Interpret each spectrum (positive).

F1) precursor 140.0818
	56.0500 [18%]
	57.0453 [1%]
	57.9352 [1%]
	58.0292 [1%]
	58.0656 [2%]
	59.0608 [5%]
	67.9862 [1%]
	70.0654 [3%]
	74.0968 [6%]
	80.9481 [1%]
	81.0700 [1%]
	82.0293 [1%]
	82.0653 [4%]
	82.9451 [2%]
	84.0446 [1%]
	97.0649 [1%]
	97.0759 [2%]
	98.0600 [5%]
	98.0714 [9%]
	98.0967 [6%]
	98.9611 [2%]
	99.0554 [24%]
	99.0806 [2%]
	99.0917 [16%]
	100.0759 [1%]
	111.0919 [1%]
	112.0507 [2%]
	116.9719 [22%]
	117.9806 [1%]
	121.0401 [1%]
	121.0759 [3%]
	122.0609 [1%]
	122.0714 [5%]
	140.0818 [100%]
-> Composition C6H10N3O+; not identified further. Eluted at 6.0 min.
Peaks:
56.0500 = C3H6N+ (loss of C3H4N2O)
57.0453 = C2H5N2+ (loss of C4H5NO)
58.0656 = C3H8N+ (loss of C3H2N2O)
59.0608 = C2H7N2+ (loss of C4H3NO)
70.0654 = C4H8N+ (loss of C2H2N2O)
82.0293 = C4H4NO+ (loss of C2H6N2)
82.0653 = C5H8N+ (loss of CH2N2O)
84.0446 = C4H6NO+ (loss of C2H4N2)
97.0759 = C5H9N2+ (loss of HNCO)
98.0600 = C5H8NO+ (loss of CH2N2)
98.0714 = C4H8N3+ (loss of C2H2O)
99.0554 = C4H7N2O+ (loss of C2H3N)
100.0759 = C5H10NO+ (loss of CN2)
112.0507 = C4H6N3O+ (loss of C2H4)
122.0714 = C6H8N3+ (loss of H2O)
140.0818 = C6H10N3O+ (precursor)

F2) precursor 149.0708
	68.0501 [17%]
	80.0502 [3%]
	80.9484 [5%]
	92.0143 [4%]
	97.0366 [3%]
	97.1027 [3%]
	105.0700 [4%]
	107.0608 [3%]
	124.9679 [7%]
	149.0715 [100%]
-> Composition C8H9N2O+; not identified further. Eluted at 6.6 min.
Peaks:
68.0501 = C4H6N+ (loss of C4H3NO)
80.0502 = C5H6N+ (loss of C3H3NO)
107.0608 = C6H7N2+ (loss of C2H2O)
149.0715 = C8H9N2O+ (precursor)

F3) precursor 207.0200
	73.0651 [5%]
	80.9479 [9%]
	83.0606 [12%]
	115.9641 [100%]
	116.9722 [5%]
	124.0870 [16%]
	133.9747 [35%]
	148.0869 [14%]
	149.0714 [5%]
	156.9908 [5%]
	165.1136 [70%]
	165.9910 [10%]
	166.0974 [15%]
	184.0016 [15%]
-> Unknown. Eluted at 6.9 min.

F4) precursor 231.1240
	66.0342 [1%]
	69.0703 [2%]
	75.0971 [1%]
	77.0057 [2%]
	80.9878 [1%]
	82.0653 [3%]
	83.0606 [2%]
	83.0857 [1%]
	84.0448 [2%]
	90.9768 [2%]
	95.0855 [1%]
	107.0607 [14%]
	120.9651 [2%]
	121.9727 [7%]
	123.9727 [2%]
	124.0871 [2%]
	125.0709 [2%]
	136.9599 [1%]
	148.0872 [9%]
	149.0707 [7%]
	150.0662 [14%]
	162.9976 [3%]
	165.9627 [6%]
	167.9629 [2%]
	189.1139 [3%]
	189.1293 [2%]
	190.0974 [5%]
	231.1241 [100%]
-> Composition C12H15N4O+; not identified further. Eluted at 6.9 min.
Peaks:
66.0342 = C4H4N+
69.0703 = C5H9+
82.0653 = C5H8N+
83.0606 = C4H7N2+
83.0857 = C6H11+
84.0448 = C4H6NO+
95.0855 = C7H11+
107.0607 = C6H7N2+
124.0871 = C6H10N3+
125.0709 = C6H9N2O+
148.0872 = C8H10N3+ (loss of C4H5NO)
149.0707 = C8H9N2O+ (loss of C4H6N2)
150.0662 = C7H8N3O+ (loss of C5H7N)
189.1139 = C10H13N4+ (loss of C2H2O)
190.0974 = C10H12N3O+ (loss of C2H3N)
231.1241 = C12H15N4O+ (precursor)

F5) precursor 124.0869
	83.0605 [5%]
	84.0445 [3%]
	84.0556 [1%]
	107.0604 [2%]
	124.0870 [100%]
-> Composition C6H10N3+; not identified further. Eluted at 7.2 min.
Peaks:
83.0605 = C4H7N2+ (loss of C2H3N)
84.0556 = C3H6N3+ (loss of C3H4)
107.0604 = C6H7N2+ (loss of NH3)
124.0870 = C6H10N3+ (precursor)

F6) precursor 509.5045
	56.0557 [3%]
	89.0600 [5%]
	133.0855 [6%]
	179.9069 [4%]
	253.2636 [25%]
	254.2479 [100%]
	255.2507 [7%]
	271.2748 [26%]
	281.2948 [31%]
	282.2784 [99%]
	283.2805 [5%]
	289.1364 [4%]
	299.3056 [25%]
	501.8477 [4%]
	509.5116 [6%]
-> C32H65N2O2+; most likely C32H64N2O2 as [M+H]+. No structure assigned. Likely class: Fatty Acyls. Eluted at 7.3 min.
Peaks:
253.2636 = C16H33N2+
254.2479 = C16H32NO+
271.2748 = C16H35N2O+
281.2948 = C18H37N2+
282.2784 = C18H36NO+
299.3056 = C18H39N2O+
Candidates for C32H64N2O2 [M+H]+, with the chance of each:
N-[2-(tetradecanoylamino)ethyl]hexadecanamide, CCCCCCCCCCCCCCCC(=O)NCCNC(=O)CCCCCCCCCCCCC, p=0.50
other, p=0.50

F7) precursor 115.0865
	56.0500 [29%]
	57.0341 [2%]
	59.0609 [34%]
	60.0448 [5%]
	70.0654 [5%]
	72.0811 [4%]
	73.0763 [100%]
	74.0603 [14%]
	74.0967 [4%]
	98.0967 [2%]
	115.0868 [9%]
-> C5H11N2O+; most likely C5H10N2O as [M+H]+. No structure assigned. Eluted at 7.4 min.
Peaks:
56.0500 = C3H6N+ (loss of C2H5NO)
59.0609 = C2H7N2+ (loss of C3H4O)
60.0448 = C2H6NO+ (loss of C3H5N)
70.0654 = C4H8N+ (loss of CH3NO)
72.0811 = C4H10N+ (loss of HNCO)
73.0763 = C3H9N2+ (loss of C2H2O)
74.0603 = C3H8NO+ (loss of C2H3N)
115.0868 = C5H11N2O+ (precursor)
Candidates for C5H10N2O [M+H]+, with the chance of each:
N-(1-aminopropylidene)acetamide, CCC(N)=NC(C)=O, p=0.11
N-ethanimidoyl-N-methylacetamide, CC(=N)N(C)C(C)=O, p=0.05
other, p=0.84

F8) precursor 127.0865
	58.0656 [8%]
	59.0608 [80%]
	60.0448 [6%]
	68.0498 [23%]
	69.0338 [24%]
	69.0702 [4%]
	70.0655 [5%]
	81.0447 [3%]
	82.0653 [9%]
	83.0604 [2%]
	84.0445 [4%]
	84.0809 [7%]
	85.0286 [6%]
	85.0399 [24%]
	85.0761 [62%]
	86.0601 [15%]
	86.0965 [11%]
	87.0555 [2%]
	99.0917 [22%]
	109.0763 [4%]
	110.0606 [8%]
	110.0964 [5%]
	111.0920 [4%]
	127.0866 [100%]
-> C6H11N2O+; most likely C6H10N2O as [M+H]+. No structure assigned. Eluted at 7.4 min.
Peaks:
58.0656 = C3H8N+ (loss of C3H3NO)
59.0608 = C2H7N2+ (loss of C4H4O)
60.0448 = C2H6NO+ (loss of C4H5N)
68.0498 = C4H6N+ (loss of C2H5NO)
69.0338 = C4H5O+ (loss of C2H6N2)
69.0702 = C5H9+ (loss of CH2N2O)
70.0655 = C4H8N+ (loss of C2H3NO)
82.0653 = C5H8N+ (loss of CH3NO)
84.0445 = C4H6NO+ (loss of C2H5N)
84.0809 = C5H10N+ (loss of HNCO)
85.0399 = C3H5N2O+ (loss of C3H6)
85.0761 = C4H9N2+ (loss of C2H2O)
86.0601 = C4H8NO+ (loss of C2H3N)
99.0917 = C5H11N2+ (loss of CO)
109.0763 = C6H9N2+ (loss of H2O)
110.0606 = C6H8NO+ (loss of NH3)
127.0866 = C6H11N2O+ (precursor)
Candidates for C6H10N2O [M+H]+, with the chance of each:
2,4-dimethyl-4,5-dihydro-1H-pyrimidin-6-one, CC1=NC(C)CC(=O)N1, p=0.45
2-methyl-1,4,5,6-tetrahydro-1,3-diazepin-7-one, CC1=NCCCC(=O)N1, p=0.06
other, p=0.49

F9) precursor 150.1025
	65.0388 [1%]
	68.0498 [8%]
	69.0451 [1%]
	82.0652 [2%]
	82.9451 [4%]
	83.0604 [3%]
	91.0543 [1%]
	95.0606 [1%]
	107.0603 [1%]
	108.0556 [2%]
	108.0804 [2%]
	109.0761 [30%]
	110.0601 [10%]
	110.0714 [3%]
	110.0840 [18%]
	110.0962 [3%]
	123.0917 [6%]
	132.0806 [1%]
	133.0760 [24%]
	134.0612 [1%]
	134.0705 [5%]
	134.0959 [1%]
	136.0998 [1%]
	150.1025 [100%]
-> Composition C8H12N3+; not identified further. Eluted at 7.6 min.
Peaks:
68.0498 = C4H6N+ (loss of C4H6N2)
82.0652 = C5H8N+ (loss of C3H4N2)
83.0604 = C4H7N2+ (loss of C4H5N)
107.0603 = C6H7N2+ (loss of C2H5N)
108.0556 = C5H6N3+ (loss of C3H6)
108.0804 = C7H10N+ (loss of CH2N2)
109.0761 = C6H9N2+ (loss of C2H3N)
110.0714 = C5H8N3+ (loss of C3H4)
110.0962 = C7H12N+ (loss of CN2)
123.0917 = C7H11N2+ (loss of HCN)
133.0760 = C8H9N2+ (loss of NH3)
134.0705 = C7H8N3+ (loss of CH4)
150.1025 = C8H12N3+ (precursor)

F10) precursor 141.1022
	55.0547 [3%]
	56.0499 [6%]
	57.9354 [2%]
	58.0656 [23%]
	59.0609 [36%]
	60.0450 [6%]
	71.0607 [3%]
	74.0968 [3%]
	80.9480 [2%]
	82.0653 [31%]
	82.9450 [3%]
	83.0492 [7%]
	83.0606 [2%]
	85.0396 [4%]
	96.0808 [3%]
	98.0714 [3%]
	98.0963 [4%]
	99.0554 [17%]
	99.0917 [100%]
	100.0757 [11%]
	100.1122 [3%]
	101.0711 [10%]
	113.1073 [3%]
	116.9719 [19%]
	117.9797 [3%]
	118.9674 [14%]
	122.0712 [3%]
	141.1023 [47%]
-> Composition C7H13N2O+; not identified further. Eluted at 7.9 min.
Peaks:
56.0499 = C3H6N+ (loss of C4H7NO)
58.0656 = C3H8N+ (loss of C4H5NO)
59.0609 = C2H7N2+ (loss of C5H6O)
60.0450 = C2H6NO+ (loss of C5H7N)
82.0653 = C5H8N+ (loss of C2H5NO)
83.0492 = C5H7O+ (loss of C2H6N2)
98.0963 = C6H12N+ (loss of HNCO)
99.0554 = C4H7N2O+ (loss of C3H6)
99.0917 = C5H11N2+ (loss of C2H2O)
100.0757 = C5H10NO+ (loss of C2H3N)
101.0711 = C4H9N2O+ (loss of C3H4)
141.1023 = C7H13N2O+ (precursor)

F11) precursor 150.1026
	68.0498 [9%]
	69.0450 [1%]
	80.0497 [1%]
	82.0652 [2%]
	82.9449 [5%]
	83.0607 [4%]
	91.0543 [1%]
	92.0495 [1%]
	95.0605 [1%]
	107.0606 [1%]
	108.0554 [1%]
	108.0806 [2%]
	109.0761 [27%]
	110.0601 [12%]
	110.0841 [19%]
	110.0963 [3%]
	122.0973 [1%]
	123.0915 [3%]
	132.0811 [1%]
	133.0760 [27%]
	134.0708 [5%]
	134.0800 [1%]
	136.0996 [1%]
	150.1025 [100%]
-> Composition C8H12N3+; not identified further. Eluted at 7.9 min.
Peaks:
68.0498 = C4H6N+ (loss of C4H6N2)
69.0450 = C3H5N2+ (loss of C5H7N)
82.0652 = C5H8N+ (loss of C3H4N2)
83.0607 = C4H7N2+ (loss of C4H5N)
95.0605 = C5H7N2+ (loss of C3H5N)
108.0806 = C7H10N+ (loss of CH2N2)
109.0761 = C6H9N2+ (loss of C2H3N)
110.0963 = C7H12N+ (loss of CN2)
123.0915 = C7H11N2+ (loss of HCN)
133.0760 = C8H9N2+ (loss of NH3)
134.0708 = C7H8N3+ (loss of CH4)
150.1025 = C8H12N3+ (precursor)

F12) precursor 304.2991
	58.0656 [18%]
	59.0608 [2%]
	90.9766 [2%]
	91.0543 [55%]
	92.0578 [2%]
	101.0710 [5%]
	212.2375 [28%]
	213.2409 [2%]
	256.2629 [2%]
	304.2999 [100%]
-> Benzododecinium, CCCCCCCCCCCC[N+](C)(C)Cc1ccccc1 or a close isomer (C21H38N, [M]+). Likely class: Benzene and substituted derivatives. Eluted at 8.2 min.
Peaks:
58.0656 = C3H8N+
91.0543 = C7H7+
212.2375 = C14H30N+ (loss of C7H8)
304.2999 = C21H38N+ (precursor)
Candidates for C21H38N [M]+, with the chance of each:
Benzododecinium, CCCCCCCCCCCC[N+](C)(C)Cc1ccccc1, p=0.48
other, p=0.52

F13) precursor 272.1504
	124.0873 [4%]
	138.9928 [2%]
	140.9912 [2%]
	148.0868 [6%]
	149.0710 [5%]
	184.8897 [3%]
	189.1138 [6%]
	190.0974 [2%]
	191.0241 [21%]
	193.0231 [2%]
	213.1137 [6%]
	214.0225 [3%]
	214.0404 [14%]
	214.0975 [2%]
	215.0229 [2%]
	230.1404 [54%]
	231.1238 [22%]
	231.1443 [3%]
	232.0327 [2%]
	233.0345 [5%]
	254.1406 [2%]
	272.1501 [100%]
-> Composition C14H18N5O+; not identified further. Another ion of the same compound would help confirm this. Eluted at 8.2 min.
Peaks:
124.0873 = C6H10N3+
148.0868 = C8H10N3+
149.0710 = C8H9N2O+
189.1138 = C10H13N4+ (loss of C4H5NO)
213.1137 = C12H13N4+ (loss of C2H5NO)
230.1404 = C12H16N5+ (loss of C2H2O)
231.1238 = C12H15N4O+ (loss of C2H3N)
254.1406 = C14H16N5+ (loss of H2O)
272.1501 = C14H18N5O+ (precursor)

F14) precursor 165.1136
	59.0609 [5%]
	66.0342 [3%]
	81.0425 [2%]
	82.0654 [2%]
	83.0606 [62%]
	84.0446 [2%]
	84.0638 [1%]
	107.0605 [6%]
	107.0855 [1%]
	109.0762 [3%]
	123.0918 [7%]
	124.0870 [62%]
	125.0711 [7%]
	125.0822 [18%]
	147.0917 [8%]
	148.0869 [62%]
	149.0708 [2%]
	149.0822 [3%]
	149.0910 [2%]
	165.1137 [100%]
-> Composition C8H13N4+; not identified further. Eluted at 8.2 min.
Peaks:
59.0609 = C2H7N2+
66.0342 = C4H4N+ (loss of C4H9N3)
83.0606 = C4H7N2+ (loss of C4H6N2)
107.0605 = C6H7N2+ (loss of C2H6N2)
109.0762 = C6H9N2+ (loss of C2H4N2)
123.0918 = C7H11N2+ (loss of CH2N2)
124.0870 = C6H10N3+ (loss of C2H3N)
125.0822 = C5H9N4+ (loss of C3H4)
148.0869 = C8H10N3+ (loss of NH3)
149.0822 = C7H9N4+ (loss of CH4)
165.1137 = C8H13N4+ (precursor)

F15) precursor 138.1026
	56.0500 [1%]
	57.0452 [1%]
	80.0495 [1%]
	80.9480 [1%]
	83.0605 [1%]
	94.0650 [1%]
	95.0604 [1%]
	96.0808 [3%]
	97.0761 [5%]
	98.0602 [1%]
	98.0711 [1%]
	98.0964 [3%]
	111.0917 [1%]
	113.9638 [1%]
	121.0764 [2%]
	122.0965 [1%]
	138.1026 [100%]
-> Composition C7H12N3+; not identified further. Eluted at 8.2 min.
Peaks:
56.0500 = C3H6N+ (loss of C4H6N2)
57.0452 = C2H5N2+ (loss of C5H7N)
80.0495 = C5H6N+ (loss of C2H6N2)
83.0605 = C4H7N2+ (loss of C3H5N)
94.0650 = C6H8N+ (loss of CH4N2)
95.0604 = C5H7N2+ (loss of C2H5N)
96.0808 = C6H10N+ (loss of CH2N2)
97.0761 = C5H9N2+ (loss of C2H3N)
98.0711 = C4H8N3+ (loss of C3H4)
98.0964 = C6H12N+ (loss of CN2)
111.0917 = C6H11N2+ (loss of HCN)
121.0764 = C7H9N2+ (loss of NH3)
138.1026 = C7H12N3+ (precursor)

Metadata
Source given for the study: environmental samples
Mass spectrometer: Q Exactive
Preparation in this study: C18 reversed-phase UHPLC on a Thermo Q Exactive, positive-mode data-dependent LC-MS/MS.
This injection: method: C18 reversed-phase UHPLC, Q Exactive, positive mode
Project: EMP 500 Metabolomics
Accession: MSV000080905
